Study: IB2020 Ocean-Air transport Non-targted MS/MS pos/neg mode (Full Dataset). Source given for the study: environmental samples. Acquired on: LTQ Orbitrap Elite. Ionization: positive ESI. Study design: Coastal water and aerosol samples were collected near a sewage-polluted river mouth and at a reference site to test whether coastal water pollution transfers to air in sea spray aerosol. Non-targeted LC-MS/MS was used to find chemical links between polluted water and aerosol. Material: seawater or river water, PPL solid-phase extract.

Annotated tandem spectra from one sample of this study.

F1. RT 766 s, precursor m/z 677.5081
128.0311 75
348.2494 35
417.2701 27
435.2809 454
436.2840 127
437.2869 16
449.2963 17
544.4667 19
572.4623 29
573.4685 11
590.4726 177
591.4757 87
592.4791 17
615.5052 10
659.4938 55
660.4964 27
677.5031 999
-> Likely formula C37H70N2O7 ([M+Na]+, ion C37H70N2NaO7+). Class: Carboxylic acids and derivatives.
Candidates for C37H70N2O7 [M+Na]+, with the chance of each: CC(C)CCCCCCCCCCCC(=O)OC(CCCCCCCCCCCC(C)C)CC(=O)NCC(=O)NC(CO)C(=O)O, p=48%; NAGlySer 15:0/17:0, CCCCCCCCCCCCCCC(=O)OC(CCCCCCCC)CCCCCCCC(=O)NCC(=O)NC(CO)C(=O)O, p=7%; CCCC(C)CCCCCCCCCC(CC(=O)NCC(=O)NC(CO)C(=O)O)OC(=O)CCCCCCCCCCCC(C)C, p=5%; none of these, p=40%
Peak formulas, by exact mass: 677.5031 C37H70N2NaO7+ precursor; 659.4938 C37H68N2NaO6+ loss of H2O; 590.4726 C34H65NNaO5+ loss of C3H5NO2; 572.4623 C34H63NNaO4+; 544.4667 C33H63NNaO3+; 435.2809 C22H40N2NaO5+; 417.2701 C22H38N2NaO4+; 348.2494 C19H35NNaO3+; 128.0311 C3H7NNaO3+

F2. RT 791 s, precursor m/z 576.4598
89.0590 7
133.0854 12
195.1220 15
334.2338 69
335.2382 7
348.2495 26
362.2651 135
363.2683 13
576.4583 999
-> Likely formula C33H63NO5 ([M+Na]+, ion C33H63NNaO5+). Class: Carboxylic acids and derivatives.
Candidates for C33H63NO5 [M+Na]+, with the chance of each: NAGly 15:0/16:0, CCCCCCCCCCCCCCC(=O)OC(CCCCCCCC)CCCCCCC(=O)NCC(=O)O, p=19%; Topostin B-553, CCCCCCCCCCCCCC(CC(=O)NCC(=O)O)OC(=O)CCCCCCCCCCCC(C)C, p=6%; CC(C)CCCCCCCCCCCC(=O)OC(CCCCCCCCCCC(C)C)CC(=O)NCC(=O)O, p=3%; none of these, p=72%
Peak formulas, by exact mass: 576.4583 C33H63NNaO5+ precursor; 362.2651 C20H37NNaO3+; 348.2495 C19H35NNaO3+; 334.2338 C18H33NNaO3+; 195.1220 C8H19O5+

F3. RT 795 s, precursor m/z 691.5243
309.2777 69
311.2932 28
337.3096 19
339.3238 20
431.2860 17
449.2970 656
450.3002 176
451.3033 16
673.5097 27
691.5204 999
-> Likely formula C38H72N2O7 ([M+Na]+, ion C38H72N2NaO7+).
Candidates for C38H72N2O7 [M+Na]+, with the chance of each: CC(C)CCCCCCCCCCCC(=O)OC(CCCCCCCCCCCC(C)C)CC(=O)NCCC(=O)NC(CO)C(=O)O, p=10%; COC(=O)C(CO)NC(=O)CNC(=O)CC(CCCCCCCCCCCC(C)C)OC(=O)CCCCCCCCCCCC(C)C (in silico), p=10%; CC(C)CCCCCCCCCCCC(=O)OC(CCCCCCCCCCCC(C)C)CC(=O)NCC(=O)NC(C(=O)O)C(C)O, p=4%; CC(C)CCCCCCCCCCCCC(CC(=O)NCC(=O)NC(CO)C(=O)O)OC(=O)CCCCCCCCCCCC(C)C (in silico), p=3%; none of these, p=73%
Peak formulas, by exact mass: 691.5204 C38H72N2NaO7+ precursor; 673.5097 C38H70N2NaO6+ loss of H2O; 449.2970 C23H42N2NaO5+; 311.2932 C20H39O2+; 309.2777 C20H37O2+

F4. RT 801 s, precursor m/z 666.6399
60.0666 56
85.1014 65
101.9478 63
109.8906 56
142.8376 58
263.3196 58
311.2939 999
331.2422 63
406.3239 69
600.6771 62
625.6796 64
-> Composition C42H84NO4+; not identified further. Class: Fatty Acyls.
Candidates for C42H84NO4 [M]+, with the chance of each: dimethylbis[2-(octadecanoyloxy)ethyl]azanium, CCCCCCCCCCCCCCCCCC(=O)OCC[N+](C)(C)CCOC(=O)CCCCCCCCCCCCCCCCC, p=27%; none of these, p=73%
Peak formulas, by exact mass: 311.2939 C20H39O2+; 85.1014 C6H13+

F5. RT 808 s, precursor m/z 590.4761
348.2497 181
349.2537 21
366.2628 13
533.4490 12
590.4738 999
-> Likely formula C34H65NO5 ([M+Na]+, ion C34H65NNaO5+). Class: Carboxylic acids and derivatives.
Candidates for C34H65NO5 [M+Na]+, with the chance of each: CC(C)CCCCCCCCCCCC(=O)OC(CCCCCCCCCCCC(C)C)CC(=O)NCC(=O)O, p=49%; NAGly 15:0/17:0, CCCCCCCCCCCCCCC(=O)OC(CCCCCCCC)CCCCCCCC(=O)NCC(=O)O, p=16%; CCCCCCCCCCCCCCC(CC(=O)NCC(=O)O)OC(=O)CCCCCCCCCCCC(C)C, p=5%; none of these, p=30%
Peak formulas, by exact mass: 590.4738 C34H65NNaO5+ precursor; 366.2628 C21H36NO4+; 348.2497 C19H35NNaO3+

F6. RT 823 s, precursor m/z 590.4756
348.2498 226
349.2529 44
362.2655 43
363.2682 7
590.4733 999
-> Likely formula C34H65NO5 ([M+Na]+, ion C34H65NNaO5+). Class: Carboxylic acids and derivatives.
Candidates for C34H65NO5 [M+Na]+, with the chance of each: CC(C)CCCCCCCCCCCC(=O)OC(CCCCCCCCCCCC(C)C)CC(=O)NCC(=O)O, p=30%; NAGly 15:0/17:0, CCCCCCCCCCCCCCC(=O)OC(CCCCCCCC)CCCCCCCC(=O)NCC(=O)O, p=19%; CCCCCCCCCCCCCCC(CC(=O)NCC(=O)O)OC(=O)CCCCCCCCCCCC(C)C, p=6%; none of these, p=45%
Peak formulas, by exact mass: 590.4733 C34H65NNaO5+ precursor; 362.2655 C20H37NNaO3+; 348.2498 C19H35NNaO3+

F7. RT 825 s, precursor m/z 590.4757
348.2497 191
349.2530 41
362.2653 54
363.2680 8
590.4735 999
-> Likely formula C34H65NO5 ([M+Na]+, ion C34H65NNaO5+). Class: Carboxylic acids and derivatives.
Candidates for C34H65NO5 [M+Na]+, with the chance of each: CC(C)CCCCCCCCCCCC(=O)OC(CCCCCCCCCCCC(C)C)CC(=O)NCC(=O)O, p=30%; NAGly 15:0/17:0, CCCCCCCCCCCCCCC(=O)OC(CCCCCCCC)CCCCCCCC(=O)NCC(=O)O, p=19%; CCCCCCCCCCCCCCC(CC(=O)NCC(=O)O)OC(=O)CCCCCCCCCCCC(C)C, p=6%; none of these, p=45%
Peak formulas, by exact mass: 590.4735 C34H65NNaO5+ precursor; 362.2653 C20H37NNaO3+; 348.2497 C19H35NNaO3+

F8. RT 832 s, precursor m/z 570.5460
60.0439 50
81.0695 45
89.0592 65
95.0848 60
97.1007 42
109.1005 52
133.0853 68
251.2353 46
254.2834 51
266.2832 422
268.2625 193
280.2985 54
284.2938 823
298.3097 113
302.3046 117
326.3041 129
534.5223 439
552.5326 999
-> Likely formula C35H71NO4 ([M+H]+, ion C35H72NO4+). Class: Sphingolipids.
Peak formulas, by exact mass: 552.5326 C35H70NO3+ loss of H2O; 534.5223 C35H68NO2+ loss of 2 H2O; 326.3041 C20H40NO2+; 302.3046 C18H40NO2+; 298.3097 C19H40NO+; 284.2938 C18H38NO+; 280.2985 C19H38N+; 268.2625 C17H34NO+; 266.2832 C18H36N+; 254.2834 C17H36N+; 251.2353 C17H31O+; 109.1005 C8H13+; 97.1007 C7H13+; 95.0848 C7H11+; 81.0695 C6H9+; 60.0439 C2H6NO+

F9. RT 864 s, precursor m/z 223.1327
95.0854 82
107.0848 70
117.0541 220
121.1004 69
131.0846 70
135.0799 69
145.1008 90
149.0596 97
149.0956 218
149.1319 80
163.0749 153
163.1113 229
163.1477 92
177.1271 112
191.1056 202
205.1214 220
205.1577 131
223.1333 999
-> Composition C13H19O3+; not identified further.
Peak formulas, by exact mass: 223.1333 C13H19O3+ precursor; 205.1214 C13H17O2+ loss of H2O; 191.1056 C12H15O2+ loss of CH4O; 177.1271 C12H17O+ loss of CH2O2; 163.1113 C11H15O+ loss of C2H4O2; 163.0749 C10H11O2+ loss of C3H8O; 149.1319 C11H17+ loss of C2H2O3; 149.0956 C10H13O+ loss of C3H6O2; 149.0596 C9H9O2+ loss of C4H10O; 145.1008 C11H13+ loss of C2H6O3; 135.0799 C9H11O+ loss of C4H8O2; 131.0846 C10H11+ loss of C3H8O3; 121.1004 C9H13+; 117.0541 C5H9O3+; 107.0848 C8H11+; 95.0854 C7H11+

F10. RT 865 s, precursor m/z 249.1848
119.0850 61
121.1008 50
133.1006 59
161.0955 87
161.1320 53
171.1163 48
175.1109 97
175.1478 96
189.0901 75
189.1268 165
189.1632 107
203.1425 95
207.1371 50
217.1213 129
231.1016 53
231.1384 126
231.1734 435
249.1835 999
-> Composition C16H25O2+; not identified further.
Peak formulas, by exact mass: 249.1835 C16H25O2+ precursor; 231.1734 C16H23O+ loss of H2O; 207.1371 C13H19O2+ loss of C3H6; 203.1425 C14H19O+ loss of C2H6O; 189.1632 C14H21+ loss of C2H4O2; 189.1268 C13H17O+ loss of C3H8O; 175.1478 C13H19+ loss of C3H6O2; 175.1109 C12H15O+ loss of C4H10O; 171.1163 C13H15+ loss of C3H10O2; 161.1320 C12H17+ loss of C4H8O2; 161.0955 C11H13O+ loss of C5H12O; 133.1006 C10H13+; 121.1008 C9H13+; 119.0850 C9H11+

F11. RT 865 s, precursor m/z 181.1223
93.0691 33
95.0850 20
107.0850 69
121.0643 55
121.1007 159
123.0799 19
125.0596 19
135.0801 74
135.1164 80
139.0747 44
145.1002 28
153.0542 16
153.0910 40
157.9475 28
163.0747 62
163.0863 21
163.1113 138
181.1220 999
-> Composition C11H17O2+; not identified further.
Peak formulas, by exact mass: 181.1220 C11H17O2+ precursor; 163.1113 C11H15O+ loss of H2O; 153.0910 C9H13O2+ loss of C2H4; 145.1002 C11H13+ loss of 2 H2O; 139.0747 C8H11O2+ loss of C3H6; 135.1164 C10H15+ loss of CH2O2; 135.0801 C9H11O+ loss of C2H6O; 125.0596 C7H9O2+ loss of C4H8; 123.0799 C8H11O+ loss of C3H6O; 121.1007 C9H13+ loss of C2H4O2; 121.0643 C8H9O+ loss of C3H8O; 107.0850 C8H11+ loss of C3H6O2; 95.0850 C7H11+ loss of C4H6O2; 93.0691 C7H9+ loss of C4H8O2

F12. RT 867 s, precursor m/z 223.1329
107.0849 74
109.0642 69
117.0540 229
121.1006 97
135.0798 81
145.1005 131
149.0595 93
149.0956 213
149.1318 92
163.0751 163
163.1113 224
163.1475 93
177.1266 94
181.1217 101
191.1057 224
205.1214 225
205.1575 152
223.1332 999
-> Composition C13H19O3+; not identified further.
Peak formulas, by exact mass: 223.1332 C13H19O3+ precursor; 205.1214 C13H17O2+ loss of H2O; 191.1057 C12H15O2+ loss of CH4O; 181.1217 C11H17O2+ loss of C2H2O; 177.1266 C12H17O+ loss of CH2O2; 163.1113 C11H15O+ loss of C2H4O2; 163.0751 C10H11O2+ loss of C3H8O; 149.1318 C11H17+ loss of C2H2O3; 149.0956 C10H13O+ loss of C3H6O2; 149.0595 C9H9O2+ loss of C4H10O; 145.1005 C11H13+ loss of C2H6O3; 135.0798 C9H11O+ loss of C4H8O2; 121.1006 C9H13+; 117.0540 C5H9O3+; 109.0642 C7H9O+; 107.0849 C8H11+

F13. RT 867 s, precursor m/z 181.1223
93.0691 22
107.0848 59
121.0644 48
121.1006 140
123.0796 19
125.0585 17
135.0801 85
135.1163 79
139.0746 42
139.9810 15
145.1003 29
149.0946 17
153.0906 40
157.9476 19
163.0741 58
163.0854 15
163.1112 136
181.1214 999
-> Composition C11H17O2+; not identified further.
Peak formulas, by exact mass: 181.1214 C11H17O2+ precursor; 163.1112 C11H15O+ loss of H2O; 153.0906 C9H13O2+ loss of C2H4; 149.0946 C10H13O+ loss of CH4O; 145.1003 C11H13+ loss of 2 H2O; 139.0746 C8H11O2+ loss of C3H6; 135.1163 C10H15+ loss of CH2O2; 135.0801 C9H11O+ loss of C2H6O; 125.0585 C7H9O2+ loss of C4H8; 123.0796 C8H11O+ loss of C3H6O; 121.1006 C9H13+ loss of C2H4O2; 121.0644 C8H9O+ loss of C3H8O; 107.0848 C8H11+ loss of C3H6O2; 93.0691 C7H9+ loss of C4H8O2

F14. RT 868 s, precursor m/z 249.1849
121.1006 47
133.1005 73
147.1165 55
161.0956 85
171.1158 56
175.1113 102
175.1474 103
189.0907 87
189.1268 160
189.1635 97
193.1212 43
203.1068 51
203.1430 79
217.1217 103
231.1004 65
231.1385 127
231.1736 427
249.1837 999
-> Composition C16H25O2+; not identified further.
Peak formulas, by exact mass: 249.1837 C16H25O2+ precursor; 231.1736 C16H23O+ loss of H2O; 203.1430 C14H19O+ loss of C2H6O; 193.1212 C12H17O2+ loss of C4H8; 189.1635 C14H21+ loss of C2H4O2; 189.1268 C13H17O+ loss of C3H8O; 175.1474 C13H19+ loss of C3H6O2; 175.1113 C12H15O+ loss of C4H10O; 171.1158 C13H15+ loss of C3H10O2; 161.0956 C11H13O+ loss of C5H12O; 147.1165 C11H15+; 133.1005 C10H13+; 121.1006 C9H13+

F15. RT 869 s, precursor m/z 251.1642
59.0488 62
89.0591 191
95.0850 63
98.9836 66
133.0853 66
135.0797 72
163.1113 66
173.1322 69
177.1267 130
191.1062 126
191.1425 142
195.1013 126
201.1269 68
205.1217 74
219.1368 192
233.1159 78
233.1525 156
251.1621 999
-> Composition C15H23O3+; not identified further.
Peak formulas, by exact mass: 251.1621 C15H23O3+ precursor; 233.1525 C15H21O2+ loss of H2O; 219.1368 C14H19O2+ loss of CH4O; 205.1217 C13H17O2+ loss of C2H6O; 201.1269 C14H17O+ loss of CH6O2; 195.1013 C11H15O3+ loss of C4H8; 191.1425 C13H19O+ loss of C2H4O2; 191.1062 C12H15O2+ loss of C3H8O; 177.1267 C12H17O+ loss of C3H6O2; 173.1322 C13H17+ loss of C2H6O3; 163.1113 C11H15O+ loss of C4H8O2; 135.0797 C9H11O+; 95.0850 C7H11+; 59.0488 C3H7O+

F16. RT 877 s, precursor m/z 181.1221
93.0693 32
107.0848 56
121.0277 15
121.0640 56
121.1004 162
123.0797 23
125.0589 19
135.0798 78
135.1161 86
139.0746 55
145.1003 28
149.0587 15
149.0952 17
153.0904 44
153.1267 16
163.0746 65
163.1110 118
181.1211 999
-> Composition C11H17O2+; not identified further.
Peak formulas, by exact mass: 181.1211 C11H17O2+ precursor; 163.1110 C11H15O+ loss of H2O; 153.1267 C10H17O+ loss of CO; 153.0904 C9H13O2+ loss of C2H4; 149.0952 C10H13O+ loss of CH4O; 145.1003 C11H13+ loss of 2 H2O; 139.0746 C8H11O2+ loss of C3H6; 135.1161 C10H15+ loss of CH2O2; 135.0798 C9H11O+ loss of C2H6O; 125.0589 C7H9O2+ loss of C4H8; 123.0797 C8H11O+ loss of C3H6O; 121.1004 C9H13+ loss of C2H4O2; 121.0640 C8H9O+ loss of C3H8O; 107.0848 C8H11+ loss of C3H6O2; 93.0693 C7H9+ loss of C4H8O2

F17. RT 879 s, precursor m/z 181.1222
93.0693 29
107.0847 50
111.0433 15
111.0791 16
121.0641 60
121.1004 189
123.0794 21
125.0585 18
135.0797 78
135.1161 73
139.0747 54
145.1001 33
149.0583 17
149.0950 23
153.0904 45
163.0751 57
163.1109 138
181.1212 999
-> Composition C11H17O2+; not identified further.
Peak formulas, by exact mass: 181.1212 C11H17O2+ precursor; 163.1109 C11H15O+ loss of H2O; 153.0904 C9H13O2+ loss of C2H4; 149.0950 C10H13O+ loss of CH4O; 145.1001 C11H13+ loss of 2 H2O; 139.0747 C8H11O2+ loss of C3H6; 135.1161 C10H15+ loss of CH2O2; 135.0797 C9H11O+ loss of C2H6O; 125.0585 C7H9O2+ loss of C4H8; 123.0794 C8H11O+ loss of C3H6O; 121.1004 C9H13+ loss of C2H4O2; 121.0641 C8H9O+ loss of C3H8O; 111.0791 C7H11O+ loss of C4H6O; 111.0433 C6H7O2+ loss of C5H10; 107.0847 C8H11+ loss of C3H6O2; 93.0693 C7H9+ loss of C4H8O2

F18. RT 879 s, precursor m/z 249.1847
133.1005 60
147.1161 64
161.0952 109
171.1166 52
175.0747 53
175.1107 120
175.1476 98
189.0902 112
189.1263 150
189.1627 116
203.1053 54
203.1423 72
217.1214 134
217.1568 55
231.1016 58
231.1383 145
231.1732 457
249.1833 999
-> Composition C16H25O2+; not identified further.
Peak formulas, by exact mass: 249.1833 C16H25O2+ precursor; 231.1732 C16H23O+ loss of H2O; 217.1568 C15H21O+ loss of CH4O; 203.1423 C14H19O+ loss of C2H6O; 189.1627 C14H21+ loss of C2H4O2; 189.1263 C13H17O+ loss of C3H8O; 175.1476 C13H19+ loss of C3H6O2; 175.1107 C12H15O+ loss of C4H10O; 171.1166 C13H15+ loss of C3H10O2; 161.0952 C11H13O+ loss of C5H12O; 147.1161 C11H15+; 133.1005 C10H13+

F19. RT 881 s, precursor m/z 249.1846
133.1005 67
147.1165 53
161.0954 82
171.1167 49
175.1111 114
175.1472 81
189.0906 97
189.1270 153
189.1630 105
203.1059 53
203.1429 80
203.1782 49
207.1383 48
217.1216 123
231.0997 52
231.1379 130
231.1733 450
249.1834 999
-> Composition C16H25O2+; not identified further.
Peak formulas, by exact mass: 249.1834 C16H25O2+ precursor; 231.1733 C16H23O+ loss of H2O; 203.1782 C15H23+ loss of CH2O2; 203.1429 C14H19O+ loss of C2H6O; 189.1630 C14H21+ loss of C2H4O2; 189.1270 C13H17O+ loss of C3H8O; 175.1472 C13H19+ loss of C3H6O2; 175.1111 C12H15O+ loss of C4H10O; 171.1167 C13H15+ loss of C3H10O2; 161.0954 C11H13O+ loss of C5H12O; 147.1165 C11H15+; 133.1005 C10H13+

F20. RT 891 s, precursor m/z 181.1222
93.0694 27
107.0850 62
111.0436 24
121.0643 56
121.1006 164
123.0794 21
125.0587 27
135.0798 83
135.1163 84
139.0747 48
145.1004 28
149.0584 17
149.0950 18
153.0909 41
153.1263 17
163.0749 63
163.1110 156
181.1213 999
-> Composition C11H17O2+; not identified further.
Candidates for C11H16O2 [M+H]+, with the chance of each: Dihydroactinidiolide, CC1(C)CCCC2(C)OC(=O)C=C12, p=22%; 4,4-dimethyl-2-(2-oxopropyl)cyclohex-2-en-1-one, CC(=O)CC1=CC(C)(C)CCC1=O, p=3%; none of these, p=75%
Peak formulas, by exact mass: 181.1213 C11H17O2+ precursor; 163.1110 C11H15O+ loss of H2O; 153.1263 C10H17O+ loss of CO; 153.0909 C9H13O2+ loss of C2H4; 149.0950 C10H13O+ loss of CH4O; 145.1004 C11H13+ loss of 2 H2O; 139.0747 C8H11O2+ loss of C3H6; 135.1163 C10H15+ loss of CH2O2; 135.0798 C9H11O+ loss of C2H6O; 125.0587 C7H9O2+ loss of C4H8; 123.0794 C8H11O+ loss of C3H6O; 121.1006 C9H13+ loss of C2H4O2; 121.0643 C8H9O+ loss of C3H8O; 111.0436 C6H7O2+ loss of C5H10; 107.0850 C8H11+ loss of C3H6O2; 93.0694 C7H9+ loss of C4H8O2
